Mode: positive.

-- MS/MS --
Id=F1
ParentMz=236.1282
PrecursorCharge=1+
106.0644(78) = C7H8N+;107.0721(628);108.0793(280) = C7H10N+;124.0767(169) = C7H10NO+;134.0972(147) = C9H12N+;135.1035(96);139.0621(118);152.0700(769) = C8H10NO2+ (loss of C5H8O)
162.0903(671) = C10H12NO+ (loss of C3H6O2);163.0982(350);164.1057(625) = C10H14NO+ (loss of C3H4O2);190.1228(169) = C12H16NO+ (loss of CH2O2);192.1378(1000) = C12H18NO+ (loss of CO2);236.1268(775) = precursor
-> Likely formula C13H17NO3 ([M+H]+, ion C13H18NO3+). Retention time: 87 s.

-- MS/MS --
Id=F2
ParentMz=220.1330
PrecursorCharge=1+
134.0964(75) = C9H12N+ (loss of C4H6O2);162.0905(91) = C10H12NO+ (loss of C3H6O);174.0910(519) = C11H12NO+ (loss of C2H6O);174.1268(137) = C12H16N+ (loss of CH2O2);175.0972(75);176.0702(427) = C10H10NO2+ (loss of C3H8);176.1071(203) = C11H14NO+ (loss of C2H4O);177.0768(346)
188.1067(111) = C12H14NO+ (loss of CH4O);190.1209(72) = C12H16NO+ (loss of CH2O);192.1009(253) = C11H14NO2+ (loss of C2H4);192.1378(242) = C12H18NO+ (loss of CO);202.1232(106) = C13H16NO+ (loss of H2O);220.1331(1000) = precursor
-> The ion is C13H18NO2+. Retention time: 140 s.

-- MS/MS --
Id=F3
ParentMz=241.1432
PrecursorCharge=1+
95.0483(255) = C6H7O+;105.0695(335) = C8H9+;107.0844(281) = C8H11+;108.0560(269);109.0639(697) = C7H9O+;111.0798(242) = C7H11O+;123.0799(1000);135.0799(281) = C9H11O+
135.1165(272) = C10H15+;139.0753(256) = C8H11O2+;151.0746(263) = C9H11O2+ (loss of C4H10O2);159.1168(237) = C12H15+ (loss of CH6O4);181.1220(225) = C11H17O2+ (loss of C2H4O2);241.1440(286) = precursor
-> The ion is C13H21O4+. Retention time: 146 s.

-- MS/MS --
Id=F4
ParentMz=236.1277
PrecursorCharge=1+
91.0532(23);119.0844(22);135.0803(27);162.0666(122);163.0750(1000) = C10H11O2+ (loss of C3H7NO);164.0782(78);173.0954(28);191.1061(708) = C12H15O2+ (loss of CH3NO)
192.1093(67);200.1080(20);218.1176(39);236.1275(55) = precursor
-> The ion is C13H18NO3+. Retention time: 152 s.

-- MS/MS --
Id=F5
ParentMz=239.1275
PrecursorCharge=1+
81.0692(184) = C6H9+;91.0539(429) = C7H7+;93.0697(273) = C7H9+;105.0706(219) = C8H9+;109.0650(504) = C7H9O+;111.0792(520) = C7H11O+;121.0648(274) = C8H9O+;123.0795(525)
137.0602(244);139.0747(1000) = C8H11O2+;151.1111(356) = C10H15O+ (loss of C3H4O3);167.0721(247);179.1069(366) = C11H15O2+ (loss of C2H4O2);193.1209(357) = C12H17O2+ (loss of CH2O2)
-> The ion is C13H19O4+. Retention time: 157 s.

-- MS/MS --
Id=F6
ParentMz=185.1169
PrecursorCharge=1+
79.0542(164) = C6H7+;83.0123(1000) = C4H3O2+;93.0694(109) = C7H9+ (loss of C3H8O3);97.0652(127) = C6H9O+ (loss of C4H8O2);108.0571(129);111.0430(382) = C6H7O2+ (loss of C4H10O);111.0812(168) = C7H11O+ (loss of C3H6O2);121.1016(164) = C9H13+ (loss of CH2O2 + H2O)
123.0788(127);125.0583(464) = C7H9O2+ (loss of C3H8O);125.0965(144) = C8H13O+ (loss of C2H4O2);139.1115(664) = C9H15O+ (loss of CH2O2);149.0958(107) = C10H13O+ (loss of 2 H2O);167.1055(688) = C10H15O2+ (loss of H2O)
-> The ion is C10H17O3+. Retention time: 158 s.

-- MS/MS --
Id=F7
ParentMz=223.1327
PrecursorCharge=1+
77.0389(244) = C6H5+;83.0126(308) = C4H3O2+;91.0539(781) = C7H7+;93.0693(771) = C7H9+;105.0448(361);105.0693(309) = C8H9+;107.0845(257) = C8H11+;111.0797(1000) = C7H11O+
119.0852(221) = C9H11+;121.0638(312) = C8H9O+;129.0682(209);135.0804(348) = C9H11O+ (loss of C4H8O2);135.1161(205) = C10H15+ (loss of C3H4O3);139.0750(931) = C8H11O2+ (loss of C5H8O)
-> The ion is C13H19O3+. Retention time: 159 s.

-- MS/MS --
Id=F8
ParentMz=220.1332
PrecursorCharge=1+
107.0726(159);136.0753(108) = C8H10NO+ (loss of C5H8O);137.0824(90);162.0910(196) = C10H12NO+ (loss of C3H6O);163.0985(132);174.0909(326) = C11H12NO+ (loss of C2H6O);175.0982(101);176.0703(317) = C10H10NO2+ (loss of C3H8)
177.0779(757);178.0807(59);188.1068(100) = C12H14NO+ (loss of CH4O);192.1014(582) = C11H14NO2+ (loss of C2H4);202.1221(60) = C13H16NO+ (loss of H2O);220.1331(1000) = precursor
-> Likely formula C13H17NO2 ([M+H]+, ion C13H18NO2+). Retention time: 164 s.

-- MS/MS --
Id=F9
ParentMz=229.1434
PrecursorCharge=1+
81.0707(181) = C6H9+;95.0504(122);95.0850(200) = C7H11+;97.0641(1000) = C6H9O+;105.0686(143) = C8H9+;109.0642(150) = C7H9O+;119.0882(125);123.0798(275)
137.1332(130) = C10H17+ (loss of C2H4O4);147.1167(219) = C11H15+ (loss of CH6O4);165.1248(128);175.1103(109) = C12H15O+ (loss of 3 H2O);193.1217(115) = C12H17O2+ (loss of 2 H2O);211.1333(257) = C12H19O3+ (loss of H2O)
-> The ion is C12H21O4+. Retention time: 169 s.

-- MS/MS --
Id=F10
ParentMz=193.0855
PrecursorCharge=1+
91.0539(902) = C7H7+;103.0532(269) = C8H7+ (loss of C3H6O3);104.0609(240);105.0691(318) = C8H9+ (loss of C3H4O3);109.0285(517) = C6H5O2+ (loss of C5H8O);115.0549(201) = C9H7+ (loss of C2H6O3);117.0692(618) = C9H9+ (loss of C2H4O3);119.0849(548) = C9H11+ (loss of C2H2O3)
128.0617(497);129.0696(220) = C10H9+ (loss of CH2O2 + H2O);131.0478(391) = C9H7O+ (loss of C2H6O2);132.0557(462);137.0229(1000) = C7H5O3+ (loss of C4H8);147.0806(374) = C10H11O+ (loss of CH2O2)
-> The ion is C11H13O3+. Retention time: 170 s.

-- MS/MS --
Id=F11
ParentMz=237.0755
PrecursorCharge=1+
91.0540(234) = C7H7+;97.0646(210) = C6H9O+;121.0644(185) = C8H9O+;147.0073(182);148.0515(1000);149.0591(211) = C9H9O2+ (loss of C3H4O3);151.0386(351) = C8H7O3+ (loss of C4H6O2);163.0750(330) = C10H11O2+ (loss of C2H2O3)
166.0625(184);176.0462(325);179.0333(285) = C9H7O4+ (loss of C3H6O);194.0574(226);207.0272(248) = C10H7O5+ (loss of C2H6);209.0800(373)
-> The ion is C12H13O5+. Retention time: 187 s.

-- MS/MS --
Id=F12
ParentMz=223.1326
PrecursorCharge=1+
91.0536(771) = C7H7+;93.0690(722) = C7H9+;105.0438(268);105.0689(407) = C8H9+;107.0853(415) = C8H11+;117.0692(260) = C9H9+;119.0849(323) = C9H11+;121.0646(638) = C8H9O+
129.0689(349) = C10H9+ (loss of C3H10O3);131.0850(397) = C10H11+ (loss of C3H8O3);144.0928(419);151.1108(1000) = C10H15O+ (loss of C3H4O2);159.1179(344);205.1234(302) = C13H17O2+ (loss of H2O)
-> The ion is C13H19O3+. Retention time: 189 s.

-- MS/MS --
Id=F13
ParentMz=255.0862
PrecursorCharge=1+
123.0806(278);148.0517(623);149.0576(170);163.0751(364) = C10H11O2+ (loss of C2H4O4);166.0615(157);167.0683(160);176.0461(337);177.0543(256) = C10H9O3+ (loss of C2H6O3)
178.0611(164);179.0344(166) = C9H7O4+ (loss of C3H8O2);191.0718(215);194.0558(266);209.0802(1000);237.0752(313) = C12H13O5+ (loss of H2O)
-> The ion is C12H15O6+. Retention time: 189 s.

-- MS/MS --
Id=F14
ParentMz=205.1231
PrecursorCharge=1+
77.0365(272);91.0540(1000) = C7H7+;93.0699(468) = C7H9+;105.0446(402);105.0689(340) = C8H9+;119.0862(393) = C9H11+ (loss of C4H6O2);121.0647(303) = C8H9O+ (loss of C5H8O);129.0692(646) = C10H9+ (loss of C3H8O2)
131.0848(364) = C10H11+ (loss of C3H6O2);144.0921(362);147.0798(293) = C10H11O+ (loss of C3H6O);151.1114(902) = C10H15O+ (loss of C3H2O);159.1166(271) = C12H15+ (loss of CH2O2);205.1233(256) = precursor
-> The ion is C13H17O2+. Retention time: 194 s.

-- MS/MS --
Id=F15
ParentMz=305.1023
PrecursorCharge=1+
147.0802(71) = C10H11O+;151.0754(78) = C9H11O2+;175.0750(137) = C11H11O2+;179.0703(304) = C10H11O3+;193.0859(76) = C11H13O3+;203.0700(240) = C12H11O3+;205.0493(242) = C11H9O4+;217.0859(110) = C13H13O3+ (loss of C3H4O3)
221.0808(1000) = C12H13O4+ (loss of C4H4O2);222.0850(132);245.0807(344) = C14H13O4+ (loss of C2H4O2);247.0605(299) = C13H11O5+ (loss of C3H6O);263.0912(274) = C14H15O5+ (loss of C2H2O);287.0919(190) = C16H15O5+ (loss of H2O)
-> Likely formula C16H16O6 ([M+H]+, ion C16H17O6+). Retention time: 203 s.

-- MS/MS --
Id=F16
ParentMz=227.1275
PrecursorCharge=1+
91.0537(99) = C7H7+;93.0696(81) = C7H9+;97.0641(176) = C6H9O+;105.0689(77) = C8H9+;107.0848(328) = C8H11+;109.0654(83) = C7H9O+;111.0800(211) = C7H11O+;113.0597(142) = C6H9O2+
119.0862(150) = C9H11+;125.0964(107) = C8H13O+;135.1162(320) = C10H15+ (loss of C2H4O4);153.1268(1000) = C10H17O+ (loss of C2H2O3);181.1242(124);209.1177(89) = C12H17O3+ (loss of H2O)
-> Likely formula C12H18O4 ([M+H]+, ion C12H19O4+). Retention time: 206 s.

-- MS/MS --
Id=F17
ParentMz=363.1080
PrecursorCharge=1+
200.0466(67);201.0538(61) = C12H9O3+;218.0569(50);228.0420(182);231.0651(54) = C13H11O4+;233.0808(162) = C13H13O4+;246.0523(370);247.0562(52)
257.0812(113) = C15H13O4+;259.0604(86) = C14H11O5+;261.0761(1000) = C14H13O5+;262.0795(153);289.1077(62) = C16H17O5+ (loss of C2H2O3);317.1024(178) = C17H17O6+ (loss of CH2O2)
-> Likely formula C18H18O8 ([M+H]+, ion C18H19O8+). Retention time: 209 s.

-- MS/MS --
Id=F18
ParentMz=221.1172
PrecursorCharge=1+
81.0694(418) = C6H9+;91.0544(994) = C7H7+;95.0854(497) = C7H11+;105.0681(530);109.0641(1000) = C7H9O+;117.0690(390) = C9H9+;119.0487(362) = C8H7O+;119.0851(619) = C9H11+
123.0797(426);137.0588(583);137.0966(419) = C9H13O+ (loss of C4H4O2);145.0651(613) = C10H9O+ (loss of C3H8O2);147.1165(435) = C11H15+ (loss of C2H2O3);151.1117(451) = C10H15O+ (loss of C3H2O2)
-> The ion is C13H17O3+. Retention time: 213 s.

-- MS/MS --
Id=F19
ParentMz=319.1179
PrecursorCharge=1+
151.0755(202) = C9H11O2+;165.0535(215) = C9H9O3+;175.0385(333) = C10H7O3+;179.0704(339) = C10H11O3+;189.0902(248) = C12H13O2+;193.0486(238) = C10H9O4+;205.0492(259) = C11H9O4+;217.0853(216) = C13H13O3+
221.0811(581) = C12H13O4+ (loss of C5H6O2);231.1012(366) = C14H15O3+ (loss of C3H4O3);235.0960(248) = C13H15O4+ (loss of C4H4O2);259.0973(1000) = C15H15O4+ (loss of C2H4O2);277.1077(688) = C15H17O5+ (loss of C2H2O);301.1084(277) = C17H17O5+ (loss of H2O)
-> Likely formula C17H18O6 ([M+H]+, ion C17H19O6+). Retention time: 213 s.

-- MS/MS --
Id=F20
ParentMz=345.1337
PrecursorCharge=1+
149.0594(406) = C9H9O2+;177.0547(676) = C10H9O3+;187.1109(112) = C13H15O+;215.1056(160) = C14H15O2+;223.0610(155) = C11H11O5+;233.1169(331) = C14H17O3+;243.1013(175) = C15H15O3+;247.0597(259) = C13H11O5+ (loss of C6H10O)
259.0968(161) = C15H15O4+ (loss of C4H6O2);261.1126(1000) = C15H17O4+ (loss of C4H4O2);262.1150(170);287.0919(146) = C16H15O5+ (loss of C3H6O);289.0699(453) = C15H13O6+ (loss of C4H8);327.1237(155) = C19H19O5+ (loss of H2O)
-> Likely formula C19H20O6 ([M+H]+, ion C19H21O6+). Retention time: 220 s.

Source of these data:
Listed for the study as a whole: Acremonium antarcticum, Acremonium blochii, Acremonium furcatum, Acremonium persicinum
MS platform: impact HD
Preparation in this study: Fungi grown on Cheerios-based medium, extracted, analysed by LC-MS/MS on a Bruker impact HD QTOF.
Sample metadata: method: LC-MS/MS, Bruker impact HD; medium: Cheerios-based medium
Study: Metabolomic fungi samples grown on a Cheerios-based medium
